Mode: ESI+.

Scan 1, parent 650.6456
peakList = {101.0722: 7, 147.1157: 5, 252.2686: (7, "C17H34N+"), 264.2693: 100, 265.2729: 20, 282.2800: (19, "C18H36NO+"), 283.2816: 5, 292.3115: 5, 347.1795: 5, 616.6028: (6, "C41H78NO2+ (CH6O lost)"), 632.6358: (11, "C42H82NO2+ (H2O lost)"), 647.4551: 23, 648.4573: 18, 648.6065: 6}
Level 3: Cer 18:1;O2/24:0 | C42H83NO3 | [M+H]+. Observed at 622 s.

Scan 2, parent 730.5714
peakList = {86.0978: 14, 105.0657: 14, 113.0968: (15, "C7H13O+"), 127.1475: (12, "C9H19+"), 184.0730: 67, 191.1266: 12, 251.2175: 12, 266.1465: 15, 307.2995: (23, "C21H39O+"), 337.2712: 36, 339.2881: 100, 340.2923: 19, 392.2917: (17, "C20H43NO4P+"), 447.3028: 15, 567.8732: 14, 589.5454: 31, 590.5601: 27, 591.5590: 33, 592.5238: 13, 592.5758: 16, 727.6182: 21, 727.8058: 13}
Formula only (level 4): ion C41H81NO7P+; adduct uncertain. Observed at 636 s.

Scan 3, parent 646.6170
peakList = {91.0569: 6, 107.0594: 6, 111.0951: 5, 121.0996: 6, 124.0894: 7, 149.1312: 8, 231.0948: 6, 252.2650: 8, 262.2546: (10, "C18H32N+"), 264.2688: 100, 265.2701: 14, 270.2739: 6, 280.2632: (7, "C18H34NO+"), 282.2778: 28, 283.2861: 7, 284.3014: 5, 429.3823: 5, 537.5823: 6, 630.6121: 8, 632.6305: 6, 644.6086: 7, 646.6254: 10}
Level 3: Cer 18:1;O2/24:2 | C42H79NO3 | [M+H]+. Double-bond positions are not determined. Observed at 658 s.

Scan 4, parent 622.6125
peakList = {86.0977: 6, 97.0654: (6, "C6H9O+"), 97.0987: 6, 139.1147: 6, 151.0772: 5, 214.1216: 5, 216.1099: 6, 252.2670: 16, 264.2670: 100, 265.2742: 28, 266.2706: 6, 282.2792: (19, "C18H36NO+"), 292.3026: 6, 356.2610: 6, 399.3035: 6, 414.1721: 5, 508.5419: 15, 510.5633: (6, "C34H72NO+"), 574.5890: 9, 604.5994: 8, 619.5892: 9, 620.6043: 6}
Head-group and chain ions give ceramide: Cer 18:1;O2/22:0, C40H79NO3, [M+H]+. Double-bond positions are not determined. Observed at 714 s.

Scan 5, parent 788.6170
peakList = {63.9237: 4, 107.0801: 5, 109.0971: 5, 125.0893: 4, 149.1387: 5, 184.0729: 100, 185.0741: 6, 186.0818: 6, 251.1544: 5, 265.2100: 5, 265.2520: (4, "C18H33O+"), 354.3017: (4, "C21H40NO3+"), 389.2823: (5, "C21H42O4P+"), 398.2202: 4, 435.3141: 4, 482.5357: 5, 491.3004: 5, 605.5489: (22, "C39H73O4+"), 606.5598: 21, 606.6798: 4, 749.0606: 4, 788.6132: 15}
[M+H]+ of PC 36:1, C44H86NO8P (rule-based lipid annotation). Observed at 723 s.

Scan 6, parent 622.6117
peakList = {57.0108: 6, 101.0727: 8, 130.0981: 7, 165.1217: 7, 224.2392: 7, 243.2107: (10, "C18H27+"), 252.2689: (20, "C17H34N+"), 253.2753: 9, 253.3015: 7, 264.2677: 100, 264.3093: 7, 265.2723: 20, 266.2735: 11, 282.2780: 19, 283.3038: 8, 337.2743: (6, "C21H37O3+"), 411.3462: 7, 508.5474: (11, "C34H70NO+"), 509.5592: 9, 604.5992: 7, 619.6123: 10, 620.6047: 7}
Cer 18:1;O2/22:0, C40H79NO3, [M+H]+; ceramide by its class-specific fragments. Observed at 724 s.

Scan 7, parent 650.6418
peakList = {84.0809: (11, "C5H10N+"), 86.0924: 10, 114.0396: 11, 140.0850: 11, 143.0813: 11, 247.2430: (18, "C18H31+"), 252.2627: 15, 264.2684: 100, 265.2692: 38, 282.2792: (51, "C18H36NO+"), 283.2803: 31, 291.2007: 11, 362.1730: 10, 489.5163: 11, 612.5999: 12, 630.6214: 15, 632.6356: (12, "C42H82NO2+ (H2O lost)"), 634.6388: 11, 647.4200: 12, 647.6359: 16, 648.6186: 19, 648.7380: 14}
Lipid: Cer 18:1;O2/24:0 (C42H83NO3, [M+H]+). Observed at 741 s.

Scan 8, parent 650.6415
peakList = {93.0730: 11, 95.0835: 18, 126.0783: 9, 146.0908: 10, 191.1843: 18, 213.1223: 13, 262.2529: (14, "C18H32N+"), 264.2682: 100, 266.2721: 9, 268.3000: (14, "C18H38N+"), 269.2882: 10, 282.2805: (35, "C18H36NO+"), 283.2866: 14, 284.2832: 12, 299.1918: 10, 385.2336: 9, 489.5000: 9, 608.0073: 9, 632.6253: 13, 647.6190: 15, 648.6270: 16, 648.7438: 9}
Level 3: Cer 18:1;O2/24:0 | C42H83NO3 | [M+H]+. Observed at 745 s.

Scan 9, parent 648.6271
peakList = {96.0791: 15, 115.1184: 15, 138.0876: 15, 140.0897: 16, 184.0673: 13, 197.1675: 13, 252.2648: 30, 262.2520: (37, "C18H32N+"), 263.2522: 13, 264.2678: 100, 265.2729: 28, 270.3105: 13, 282.2811: 17, 321.1960: 13, 352.8893: 13, 375.1569: 13, 401.4443: 16, 537.5792: 15, 630.6470: 15, 632.6375: 18, 646.6344: 49, 648.6233: (20, "precursor")}
ceramide; Cer 42:2;O2; C42H81NO3; [M+H]+. Sum composition; the individual chains are not resolved. Observed at 762 s.

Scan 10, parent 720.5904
peakList = {101.0665: 6, 107.0846: 5, 124.9964: 7, 133.0885: 11, 149.1296: 6, 184.0726: 100, 231.1232: 6, 273.2245: 5, 282.2798: (5, "C18H36NO+"), 312.3031: 5, 312.3382: 6, 341.2990: 5, 419.3807: 5, 436.4654: 6, 438.3820: 6, 517.5380: 5, 579.5346: (15, "C37H71O4+"), 605.5534: (8, "C39H73O4+"), 606.6627: 5, 629.0098: 5, 718.8005: 6, 720.5901: (7, "precursor")}
Level 3: PC O-32:0 | C40H82NO7P | [M+H]+. Observed at 773 s.

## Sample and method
MS platform: maXis
Run type: blank
Dataset: CF Sputum vs. Food
